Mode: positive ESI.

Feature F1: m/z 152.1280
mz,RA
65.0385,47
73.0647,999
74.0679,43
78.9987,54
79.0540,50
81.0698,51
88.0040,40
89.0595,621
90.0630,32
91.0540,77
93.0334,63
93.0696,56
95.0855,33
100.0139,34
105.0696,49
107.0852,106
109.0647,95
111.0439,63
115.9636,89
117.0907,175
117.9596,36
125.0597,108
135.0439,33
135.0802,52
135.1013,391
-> Ion C6H18NO3+, likely [M+NH4]+ of C6H14O3; structure open. Likely class: Organooxygen compounds. (p = 0.98). RT 590 s.
Structure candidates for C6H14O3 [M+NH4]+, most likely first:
2-(2-Ethoxyethoxy)ethanol, CCOCCOCCO, p=0.62
not listed, p=0.38

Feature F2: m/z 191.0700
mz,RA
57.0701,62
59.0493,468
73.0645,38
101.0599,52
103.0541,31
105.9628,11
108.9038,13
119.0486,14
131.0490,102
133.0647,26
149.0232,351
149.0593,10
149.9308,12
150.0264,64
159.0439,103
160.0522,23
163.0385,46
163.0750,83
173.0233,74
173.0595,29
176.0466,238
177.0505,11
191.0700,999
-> Ion formula C11H11O3+; adduct and structure open. (p = 0.97). RT 595 s.

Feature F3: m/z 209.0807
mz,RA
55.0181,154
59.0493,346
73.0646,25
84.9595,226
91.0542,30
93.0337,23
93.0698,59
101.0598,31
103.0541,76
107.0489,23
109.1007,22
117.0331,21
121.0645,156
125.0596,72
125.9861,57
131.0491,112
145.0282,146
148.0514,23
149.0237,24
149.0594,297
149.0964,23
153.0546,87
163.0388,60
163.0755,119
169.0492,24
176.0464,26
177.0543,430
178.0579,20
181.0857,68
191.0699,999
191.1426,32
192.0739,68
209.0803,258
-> Ion formula C11H13O4+; adduct and structure open. (p = 1.00). RT 590 s.
Structure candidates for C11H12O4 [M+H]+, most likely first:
Sinapaldehyde, COc1cc(C=CC=O)cc(OC)c1O, p=0.19
Methyl ferulate, COC(=O)C=Cc1ccc(O)c(OC)c1, p=0.06
not listed, p=0.75

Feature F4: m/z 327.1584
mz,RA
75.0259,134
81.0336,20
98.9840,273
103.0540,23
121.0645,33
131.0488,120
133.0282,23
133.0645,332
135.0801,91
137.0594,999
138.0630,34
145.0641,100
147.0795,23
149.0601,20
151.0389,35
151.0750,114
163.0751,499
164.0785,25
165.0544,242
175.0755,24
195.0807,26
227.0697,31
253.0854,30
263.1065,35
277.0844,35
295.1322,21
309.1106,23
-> Ion formula C20H23O4+; adduct and structure open. (p = 1.00). RT 591 s.

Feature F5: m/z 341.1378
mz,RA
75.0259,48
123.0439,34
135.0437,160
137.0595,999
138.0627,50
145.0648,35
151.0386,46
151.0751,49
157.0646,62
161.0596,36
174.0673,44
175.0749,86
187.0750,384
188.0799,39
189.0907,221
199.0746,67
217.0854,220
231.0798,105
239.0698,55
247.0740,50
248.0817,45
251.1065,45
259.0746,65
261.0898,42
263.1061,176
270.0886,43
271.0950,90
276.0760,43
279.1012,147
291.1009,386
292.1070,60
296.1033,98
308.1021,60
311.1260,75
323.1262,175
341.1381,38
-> Ion formula C20H21O5+; adduct and structure open. (p = 1.00). RT 595 s.

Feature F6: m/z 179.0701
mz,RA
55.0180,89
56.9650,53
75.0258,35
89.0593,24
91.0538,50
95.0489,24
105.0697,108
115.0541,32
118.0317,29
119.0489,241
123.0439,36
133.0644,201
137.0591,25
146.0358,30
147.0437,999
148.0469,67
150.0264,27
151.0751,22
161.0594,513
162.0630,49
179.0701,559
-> [M+H]+ of Coniferyl aldehyde (C10H10O3); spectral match. COc1cc(C=CC=O)ccc1O. Compound class: Benzenoids > Phenols. RT 593 s.

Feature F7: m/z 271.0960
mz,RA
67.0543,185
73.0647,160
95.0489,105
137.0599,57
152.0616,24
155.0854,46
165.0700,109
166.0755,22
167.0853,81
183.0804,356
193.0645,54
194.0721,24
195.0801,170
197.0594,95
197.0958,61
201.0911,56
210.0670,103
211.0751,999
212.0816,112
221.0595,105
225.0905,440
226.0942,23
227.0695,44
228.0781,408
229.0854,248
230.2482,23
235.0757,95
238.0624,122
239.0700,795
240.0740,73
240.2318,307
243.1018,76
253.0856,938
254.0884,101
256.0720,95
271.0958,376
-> Ion formula C16H15O4+; adduct and structure open. (p = 1.00). RT 587 s.

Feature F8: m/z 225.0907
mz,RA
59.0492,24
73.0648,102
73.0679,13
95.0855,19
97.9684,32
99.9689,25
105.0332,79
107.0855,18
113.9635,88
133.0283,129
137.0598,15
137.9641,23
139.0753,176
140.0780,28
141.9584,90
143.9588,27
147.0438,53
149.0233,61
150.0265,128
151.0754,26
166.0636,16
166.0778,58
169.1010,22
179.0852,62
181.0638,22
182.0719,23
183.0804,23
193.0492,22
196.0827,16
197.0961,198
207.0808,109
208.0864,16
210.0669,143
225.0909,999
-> Ion formula C15H13O2+; adduct and structure open. (p = 0.98). RT 595 s.

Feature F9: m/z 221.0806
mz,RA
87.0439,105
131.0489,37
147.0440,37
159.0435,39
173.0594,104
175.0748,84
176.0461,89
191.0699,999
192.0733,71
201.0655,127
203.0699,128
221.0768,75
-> Ion formula C12H13O4+; adduct and structure open. (p = 1.00). RT 596 s.

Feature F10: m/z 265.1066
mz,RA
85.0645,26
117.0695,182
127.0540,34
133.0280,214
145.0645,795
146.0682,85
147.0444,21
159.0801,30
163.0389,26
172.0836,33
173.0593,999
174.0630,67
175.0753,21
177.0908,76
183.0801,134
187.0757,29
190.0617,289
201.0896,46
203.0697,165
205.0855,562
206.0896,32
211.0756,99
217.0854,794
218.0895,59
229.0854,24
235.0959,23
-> Ion formula C14H17O5+; adduct and structure open. (p = 1.00). RT 594 s.
Structure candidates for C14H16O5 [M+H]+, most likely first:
COC(=O)C=CC=Cc1cc(OC)c(O)c(OC)c1, p=0.11
not listed, p=0.89

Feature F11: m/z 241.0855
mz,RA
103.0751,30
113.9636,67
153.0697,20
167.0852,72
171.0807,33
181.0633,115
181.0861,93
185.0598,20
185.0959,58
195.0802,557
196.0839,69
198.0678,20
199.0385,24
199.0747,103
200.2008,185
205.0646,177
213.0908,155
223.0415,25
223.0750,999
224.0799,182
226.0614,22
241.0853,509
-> Ion formula C15H13O3+; adduct and structure open. (p = 1.00). RT 592 s.

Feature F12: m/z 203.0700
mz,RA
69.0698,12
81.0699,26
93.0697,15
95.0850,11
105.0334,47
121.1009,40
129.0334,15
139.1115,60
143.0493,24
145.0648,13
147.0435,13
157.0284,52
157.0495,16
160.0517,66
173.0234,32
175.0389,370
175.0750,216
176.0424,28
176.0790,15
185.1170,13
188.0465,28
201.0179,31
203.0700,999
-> Ion formula C12H11O3+; adduct and structure open. (p = 0.99). RT 594 s.

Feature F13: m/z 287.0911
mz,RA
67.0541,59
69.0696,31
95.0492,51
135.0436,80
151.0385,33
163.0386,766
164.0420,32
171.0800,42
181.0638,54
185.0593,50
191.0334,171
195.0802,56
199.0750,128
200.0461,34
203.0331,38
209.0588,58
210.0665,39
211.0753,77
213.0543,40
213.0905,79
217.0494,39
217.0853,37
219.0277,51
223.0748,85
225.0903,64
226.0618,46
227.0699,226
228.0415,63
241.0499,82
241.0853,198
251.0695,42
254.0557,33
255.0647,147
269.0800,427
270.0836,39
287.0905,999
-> Ion formula C16H15O5+; adduct and structure open. (p = 1.00). RT 593 s.

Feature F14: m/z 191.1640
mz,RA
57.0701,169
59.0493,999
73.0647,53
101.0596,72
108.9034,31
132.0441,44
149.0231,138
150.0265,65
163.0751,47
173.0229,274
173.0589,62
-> Ion C10H23O3+, likely [M+H]+ of C10H22O3; structure open. Likely class: Organooxygen compounds. (p = 0.93). RT 590 s.
Structure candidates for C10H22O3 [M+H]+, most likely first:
1-(1-butoxypropan-2-yloxy)propan-2-ol, CCCCOCC(C)OCC(C)O, p=0.17
3-(3-butoxypropoxy)propan-1-ol, CCCCOCCCOCCCO (in silico), p=0.03
not listed, p=0.80

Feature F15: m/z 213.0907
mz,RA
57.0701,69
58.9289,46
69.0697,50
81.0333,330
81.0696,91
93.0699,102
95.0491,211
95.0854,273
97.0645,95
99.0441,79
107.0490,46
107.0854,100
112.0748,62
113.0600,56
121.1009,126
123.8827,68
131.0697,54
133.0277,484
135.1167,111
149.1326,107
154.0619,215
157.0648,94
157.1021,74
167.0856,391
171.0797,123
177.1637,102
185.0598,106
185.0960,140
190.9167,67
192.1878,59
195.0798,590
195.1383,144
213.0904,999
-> Ion formula C14H13O2+; adduct and structure open. (p = 0.99). RT 586 s.

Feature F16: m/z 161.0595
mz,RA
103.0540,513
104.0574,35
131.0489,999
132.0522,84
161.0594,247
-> Ion formula C10H9O2+; adduct and structure open. (p = 1.00). RT 594 s.

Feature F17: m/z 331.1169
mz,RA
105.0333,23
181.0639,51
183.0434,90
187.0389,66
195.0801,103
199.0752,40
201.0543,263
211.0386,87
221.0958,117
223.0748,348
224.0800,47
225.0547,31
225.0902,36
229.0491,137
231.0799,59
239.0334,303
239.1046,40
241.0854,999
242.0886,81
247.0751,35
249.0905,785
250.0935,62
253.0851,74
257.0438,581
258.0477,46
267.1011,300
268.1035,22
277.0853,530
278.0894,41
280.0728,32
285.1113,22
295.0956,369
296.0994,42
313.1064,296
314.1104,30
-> Ion C18H19O6+, likely [M+H]+ of C18H18O6; structure open. (p = 0.94). RT 595 s.
Structure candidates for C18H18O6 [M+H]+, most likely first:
Deoxyfrenolicin, CCCC1OC(CC(=O)O)CC2=C1C(=O)c1c(O)cccc1C2=O, p=0.08
CC1CC(=O)C2(O)C3C(=O)c4cccc(O)c4OC3C=CC2(O)C1, p=0.05
not listed, p=0.87

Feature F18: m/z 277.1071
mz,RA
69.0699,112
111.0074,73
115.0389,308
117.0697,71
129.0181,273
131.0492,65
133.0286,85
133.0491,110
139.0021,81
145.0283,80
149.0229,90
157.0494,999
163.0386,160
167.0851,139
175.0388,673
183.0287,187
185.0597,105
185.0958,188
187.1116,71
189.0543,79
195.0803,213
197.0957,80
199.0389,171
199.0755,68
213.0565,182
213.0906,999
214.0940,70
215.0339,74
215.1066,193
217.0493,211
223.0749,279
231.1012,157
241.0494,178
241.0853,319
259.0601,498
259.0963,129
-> Ion C15H17O5+, likely [M+H]+ of C15H16O5; structure open. (p = 0.92). RT 590 s.

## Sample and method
Listed for the study as a whole: Bacteria, Fungi
Instrument: Q Exactive Plus
Extract: 50% methanol soak
Method: reverse phase LC-MS/MS, Q Exactive Plus
Material: wood shavings extract
Data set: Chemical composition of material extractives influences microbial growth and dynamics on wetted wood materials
Tags: metabolomics, built environment, wood
Repository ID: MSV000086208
